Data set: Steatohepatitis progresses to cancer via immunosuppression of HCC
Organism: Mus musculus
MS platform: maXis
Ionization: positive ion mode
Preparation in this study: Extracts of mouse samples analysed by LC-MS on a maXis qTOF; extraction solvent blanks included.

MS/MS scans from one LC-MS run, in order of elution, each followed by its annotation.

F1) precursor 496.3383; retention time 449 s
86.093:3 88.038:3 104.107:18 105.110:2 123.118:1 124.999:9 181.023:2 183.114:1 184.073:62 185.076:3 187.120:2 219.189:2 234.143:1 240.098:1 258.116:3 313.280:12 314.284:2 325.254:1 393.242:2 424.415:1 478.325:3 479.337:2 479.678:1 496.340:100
lysophosphatidylcholine; LPC 16:0; C24H50NO7P; [M+H]+.
Annotated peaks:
- 88.038 C3H6NO2+
- 104.107 C5H14NO+
- 124.999 C2H6O4P+
- 184.073 C5H15NO4P+
- 478.325 C24H49NO6P+ loss of H2O
- 496.340 precursor

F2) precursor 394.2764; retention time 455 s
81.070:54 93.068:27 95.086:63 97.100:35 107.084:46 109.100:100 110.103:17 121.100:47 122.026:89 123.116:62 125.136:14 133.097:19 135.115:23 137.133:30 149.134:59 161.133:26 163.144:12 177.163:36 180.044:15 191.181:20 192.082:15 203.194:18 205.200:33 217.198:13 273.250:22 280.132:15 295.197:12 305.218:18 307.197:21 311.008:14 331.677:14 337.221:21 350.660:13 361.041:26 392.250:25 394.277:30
Likely formula C23H39NO2S ([M+H]+, ion C23H40NO2S+). Class: Prenol lipids.
Ranked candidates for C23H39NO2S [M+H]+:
- S-geranylgeranyl-cysteine, CC(C)=CCCC(C)=CCCC(C)=CCCC(C)=CCSCC(N)C(=O)O, p=0.46
- CC(C)=CCCC(C)=CCCC(C)=CCCC(C)=CCNC(CS)C(=O)O, p=0.05
- CC(C)=CCCC(C)=CCC(C=C(C)CCC=C(C)C)SCC(N)C(=O)O, p=0.05
- CC(C)=CCCC(C)=CCCC(C)=CCCC(C)=CCOC(=O)C(N)CS, p=0.03
- not listed, p=0.41
Annotated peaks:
- 81.070 C6H9+
- 93.068 C7H9+
- 95.086 C7H11+
- 97.100 C7H13+
- 107.084 C8H11+
- 109.100 C8H13+
- 121.100 C9H13+
- 122.026 C3H8NO2S+
- 123.116 C9H15+
- 137.133 C10H17+
- 149.134 C11H17+
- 161.133 C12H17+
- 177.163 C13H21+
- 191.181 C14H23+
- 217.198 C13H29S+ loss of C10H11NO2
- 337.221 C20H33O2S+ loss of C3H7N
- 394.277 precursor

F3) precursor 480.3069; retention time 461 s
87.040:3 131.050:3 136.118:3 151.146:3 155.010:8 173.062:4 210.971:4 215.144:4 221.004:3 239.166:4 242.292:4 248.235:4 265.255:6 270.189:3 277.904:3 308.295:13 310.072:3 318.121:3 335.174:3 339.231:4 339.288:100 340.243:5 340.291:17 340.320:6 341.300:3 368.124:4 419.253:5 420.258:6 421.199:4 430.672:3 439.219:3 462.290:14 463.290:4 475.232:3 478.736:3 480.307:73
Lipid: LPE 18:1 (C23H46NO7P, [M+H]+).
Annotated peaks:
- 155.010 C3H8O5P+
- 248.235 C17H30N+
- 265.255 C18H33O+
- 308.295 C20H38NO+ loss of C3H9O6P
- 339.231 C16H36O5P+ loss of C7H11NO2
- 339.288 C21H39O3+ loss of C2H8NO4P
- 340.320 C21H42NO2+ loss of C2H5O5P
- 419.253 C21H40O6P+ loss of C2H7NO
- 480.307 precursor

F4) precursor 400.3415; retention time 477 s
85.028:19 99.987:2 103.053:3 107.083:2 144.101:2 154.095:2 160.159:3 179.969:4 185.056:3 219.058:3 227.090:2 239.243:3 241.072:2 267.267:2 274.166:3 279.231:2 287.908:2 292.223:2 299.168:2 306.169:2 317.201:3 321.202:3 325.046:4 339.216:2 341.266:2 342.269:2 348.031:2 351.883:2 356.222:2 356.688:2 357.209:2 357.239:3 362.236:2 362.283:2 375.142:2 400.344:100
Fragments are those of a acylcarnitine. Mass fits CAR 16:0, C23H45NO4, as [M+H]+.
Annotated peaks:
- 85.028 C4H5O2+
- 103.053 C8H7+
- 144.101 C7H14NO2+
- 267.267 C18H35O+ loss of C5H11NO3
- 341.266 C20H37O4+ loss of C3H9N
- 400.344 precursor

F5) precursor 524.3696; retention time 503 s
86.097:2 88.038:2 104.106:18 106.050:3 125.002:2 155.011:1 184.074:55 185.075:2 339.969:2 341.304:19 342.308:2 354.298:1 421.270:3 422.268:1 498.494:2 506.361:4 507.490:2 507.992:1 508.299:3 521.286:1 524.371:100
Lipid: LPC 18:0 (C26H54NO7P, [M+H]+).
Annotated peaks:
- 86.097 C5H12N+
- 104.106 C5H14NO+
- 106.050 C3H8NO3+
- 341.304 C21H41O3+ loss of C5H14NO4P
- 421.270 C21H42O6P+ loss of C5H13NO
- 506.361 C26H53NO6P+ loss of H2O
- 524.371 precursor

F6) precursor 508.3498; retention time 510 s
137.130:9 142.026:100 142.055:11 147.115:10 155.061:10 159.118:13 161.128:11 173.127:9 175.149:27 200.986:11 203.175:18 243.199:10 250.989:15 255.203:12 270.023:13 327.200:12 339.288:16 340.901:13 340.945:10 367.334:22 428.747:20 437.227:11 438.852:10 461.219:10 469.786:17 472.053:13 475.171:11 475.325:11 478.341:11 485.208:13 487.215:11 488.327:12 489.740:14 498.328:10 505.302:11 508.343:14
No annotation.

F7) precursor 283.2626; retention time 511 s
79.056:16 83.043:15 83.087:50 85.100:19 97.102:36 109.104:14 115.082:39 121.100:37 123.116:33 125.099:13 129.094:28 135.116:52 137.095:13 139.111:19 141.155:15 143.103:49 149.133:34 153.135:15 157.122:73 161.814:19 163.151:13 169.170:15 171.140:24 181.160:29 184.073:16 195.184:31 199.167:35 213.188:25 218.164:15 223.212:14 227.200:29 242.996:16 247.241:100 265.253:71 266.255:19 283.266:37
The ion is C18H35O2+.
Annotated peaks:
- 83.087 C6H11+
- 85.100 C6H13+ loss of C12H22O2
- 97.102 C7H13+ loss of C11H22O2
- 121.100 C9H13+ loss of C9H22O2
- 123.116 C9H15+ loss of C9H20O2
- 135.116 C10H15+ loss of C8H20O2
- 137.095 C9H13O+ loss of C9H22O
- 139.111 C9H15O+ loss of C9H20O
- 149.133 C11H17+ loss of C7H18O2
- 157.122 C9H17O2+ loss of C9H18
- 181.160 C12H21O+ loss of C6H14O
- 199.167 C12H23O2+ loss of C6H12
- 227.200 C14H27O2+ loss of C4H8
- 247.241 C18H31+ loss of 2 H2O
- 265.253 C18H33O+ loss of H2O

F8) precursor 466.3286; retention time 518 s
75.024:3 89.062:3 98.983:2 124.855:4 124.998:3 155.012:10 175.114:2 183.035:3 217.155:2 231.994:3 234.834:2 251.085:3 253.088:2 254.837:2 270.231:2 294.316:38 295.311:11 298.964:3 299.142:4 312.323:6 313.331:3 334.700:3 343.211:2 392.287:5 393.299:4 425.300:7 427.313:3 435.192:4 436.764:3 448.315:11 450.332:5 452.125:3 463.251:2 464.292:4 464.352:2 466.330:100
The ion is C23H49NO6P+.
Annotated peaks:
- 98.983 H4O4P+
- 124.998 C2H6O4P+
- 294.316 C20H40N+ loss of C3H9O6P
- 312.323 C20H42NO+ loss of C3H7O5P
- 425.300 C21H46O6P+ loss of C2H3N
- 427.313 C21H48O6P+ loss of C2HN
- 448.315 C23H47NO5P+ loss of H2O
- 466.330 precursor

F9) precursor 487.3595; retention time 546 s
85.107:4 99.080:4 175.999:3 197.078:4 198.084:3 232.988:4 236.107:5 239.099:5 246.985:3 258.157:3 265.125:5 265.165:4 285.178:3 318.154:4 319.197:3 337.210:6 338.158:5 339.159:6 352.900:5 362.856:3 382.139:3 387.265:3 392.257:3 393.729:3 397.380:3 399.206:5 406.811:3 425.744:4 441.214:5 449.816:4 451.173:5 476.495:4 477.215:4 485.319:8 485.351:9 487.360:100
Unknown.

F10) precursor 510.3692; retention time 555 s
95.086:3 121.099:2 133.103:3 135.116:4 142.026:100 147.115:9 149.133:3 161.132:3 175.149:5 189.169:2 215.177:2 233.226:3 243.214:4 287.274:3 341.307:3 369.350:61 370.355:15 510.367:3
C29H52NO4P, [M+H]+: CC(C)CCCC(C)C1CCC2C3CC=C4CC(OP(=O)(O)OCCN)CCC4(C)C3CCC12C or an isomer (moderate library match).
Annotated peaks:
- 95.086 C7H11+
- 133.103 C10H13+
- 135.116 C10H15+
- 142.026 C2H9NO4P+
- 147.115 C11H15+
- 149.133 C11H17+
- 161.132 C12H17+
- 175.149 C13H19+
- 215.177 C16H23+
- 233.226 C17H29+
- 287.274 C21H35+
- 369.350 C27H45+ loss of C2H8NO4P
- 510.367 precursor

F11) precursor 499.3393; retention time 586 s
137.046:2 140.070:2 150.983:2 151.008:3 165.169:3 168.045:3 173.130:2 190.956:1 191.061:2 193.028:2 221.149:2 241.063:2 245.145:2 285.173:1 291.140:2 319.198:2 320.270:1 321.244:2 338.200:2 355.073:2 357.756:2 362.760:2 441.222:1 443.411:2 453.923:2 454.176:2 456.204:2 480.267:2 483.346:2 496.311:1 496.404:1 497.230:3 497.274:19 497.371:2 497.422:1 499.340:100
No confident match or formula.

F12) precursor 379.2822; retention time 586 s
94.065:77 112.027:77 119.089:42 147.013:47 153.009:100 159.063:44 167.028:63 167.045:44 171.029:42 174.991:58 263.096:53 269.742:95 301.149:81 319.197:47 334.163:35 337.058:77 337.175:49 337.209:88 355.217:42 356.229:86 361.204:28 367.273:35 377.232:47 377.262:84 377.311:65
No confident match or formula.

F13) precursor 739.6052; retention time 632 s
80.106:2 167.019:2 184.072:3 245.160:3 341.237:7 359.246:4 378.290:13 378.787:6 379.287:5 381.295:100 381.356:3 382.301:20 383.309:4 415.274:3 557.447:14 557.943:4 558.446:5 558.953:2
The ion is C42H84NaO8+.
Annotated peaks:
- 379.287 C23H39O4+
- 381.295 C21H42NaO4+
- 557.447 C32H61O7+ loss of C10H23NaO

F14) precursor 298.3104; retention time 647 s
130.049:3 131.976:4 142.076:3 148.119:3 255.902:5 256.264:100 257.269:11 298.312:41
Likely formula C19H39NO ([M+H]+, ion C19H40NO+).
Ranked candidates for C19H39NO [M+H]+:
- Palmitoylisopropylamide, CCCCCCCCCCCCCCCC(=O)NC(C)C, p=0.28
- not listed, p=0.72
Annotated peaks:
- 256.264 C16H34NO+ loss of C3H6
- 298.312 precursor

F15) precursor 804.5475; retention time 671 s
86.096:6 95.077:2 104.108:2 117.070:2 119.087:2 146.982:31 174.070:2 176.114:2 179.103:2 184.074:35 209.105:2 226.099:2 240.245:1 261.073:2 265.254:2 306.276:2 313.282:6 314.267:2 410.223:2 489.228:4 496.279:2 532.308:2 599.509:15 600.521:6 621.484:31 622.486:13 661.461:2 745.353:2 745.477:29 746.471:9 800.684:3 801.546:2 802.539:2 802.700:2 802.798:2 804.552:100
The ion is C44H80NNaO8P+.
Annotated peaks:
- 86.096 C5H12N+
- 104.108 C5H14NO+
- 117.070 C9H9+
- 179.103 C9H16NaO2+
- 265.254 C18H33O+
- 314.267 C18H36NO3+
- 532.308 C26H47NO8P+
- 745.477 C41H71NaO8P+ loss of C3H9N
- 746.471 C40H70NNaO8P+ loss of C4H10
- 804.552 precursor

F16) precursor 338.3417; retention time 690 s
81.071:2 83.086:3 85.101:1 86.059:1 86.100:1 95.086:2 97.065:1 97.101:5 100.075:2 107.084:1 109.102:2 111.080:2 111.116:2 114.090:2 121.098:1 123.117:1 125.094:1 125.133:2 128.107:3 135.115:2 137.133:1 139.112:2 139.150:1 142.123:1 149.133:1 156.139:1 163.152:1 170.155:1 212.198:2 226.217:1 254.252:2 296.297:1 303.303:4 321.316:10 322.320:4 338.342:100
Likely formula C22H43NO ([M+H]+, ion C22H44NO+).
Annotated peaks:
- 81.071 C6H9+
- 83.086 C6H11+
- 85.101 C6H13+
- 86.059 C4H8NO+
- 95.086 C7H11+
- 97.065 C6H9O+
- 97.101 C7H13+
- 100.075 C5H10NO+
- 109.102 C8H13+
- 111.080 C7H11O+
- 111.116 C8H15+
- 114.090 C6H12NO+
- 123.117 C9H15+
- 125.094 C8H13O+
- 125.133 C9H17+
- 128.107 C7H14NO+
- 135.115 C10H15+
- 137.133 C10H17+
- 139.112 C9H15O+ loss of C13H29N
- 139.150 C10H19+ loss of C12H25NO
- 142.123 C8H16NO+ loss of C14H28
- 149.133 C11H17+ loss of C11H27NO
- 156.139 C9H18NO+ loss of C13H26
- 170.155 C10H20NO+ loss of C12H24
- 226.217 C14H28NO+ loss of C8H16
- 296.297 C19H38NO+ loss of C3H6
- 303.303 C22H39+ loss of H2O + NH3
- 321.316 C22H41O+ loss of NH3
- 338.342 precursor

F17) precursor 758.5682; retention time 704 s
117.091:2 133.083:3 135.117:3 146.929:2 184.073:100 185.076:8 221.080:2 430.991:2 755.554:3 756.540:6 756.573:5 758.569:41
Fragments are those of a phosphatidylcholine. Mass fits PC 34:2, C42H80NO8P, as [M+H]+.
Annotated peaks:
- 184.073 C5H15NO4P+
- 758.569 precursor

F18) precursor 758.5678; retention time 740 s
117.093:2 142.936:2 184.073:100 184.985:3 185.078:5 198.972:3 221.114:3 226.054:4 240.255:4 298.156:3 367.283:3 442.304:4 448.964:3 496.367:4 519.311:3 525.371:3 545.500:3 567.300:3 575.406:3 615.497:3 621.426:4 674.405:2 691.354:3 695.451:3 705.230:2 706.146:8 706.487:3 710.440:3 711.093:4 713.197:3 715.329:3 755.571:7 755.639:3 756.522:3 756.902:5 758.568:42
[M+H]+ of PC 34:2, C42H80NO8P (rule-based lipid annotation).
Annotated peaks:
- 184.073 C5H15NO4P+
- 758.568 precursor

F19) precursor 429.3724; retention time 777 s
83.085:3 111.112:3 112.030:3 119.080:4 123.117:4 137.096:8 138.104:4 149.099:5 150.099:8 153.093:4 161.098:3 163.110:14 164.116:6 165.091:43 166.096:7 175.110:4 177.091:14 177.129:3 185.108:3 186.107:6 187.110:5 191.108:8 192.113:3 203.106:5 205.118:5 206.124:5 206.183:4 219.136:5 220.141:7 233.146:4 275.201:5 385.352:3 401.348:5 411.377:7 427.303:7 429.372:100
The ion is C29H49O2+.
Annotated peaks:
- 83.085 C6H11+
- 123.117 C9H15+
- 137.096 C9H13O+
- 163.110 C11H15O+
- 165.091 C10H13O2+
- 175.110 C12H15O+
- 177.091 C11H13O2+
- 177.129 C12H17O+
- 187.110 C13H15O+
- 191.108 C12H15O2+
- 203.106 C13H15O2+
- 219.136 C14H19O2+
- 275.201 C18H27O2+ loss of C11H22
- 429.372 precursor

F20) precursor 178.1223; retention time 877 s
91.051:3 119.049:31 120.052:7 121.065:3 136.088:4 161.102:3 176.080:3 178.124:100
The ion is C11H16NO+.
Annotated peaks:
- 119.049 C8H7O+ loss of C3H9N
- 121.065 C8H9O+ loss of C3H7N
- 178.124 precursor
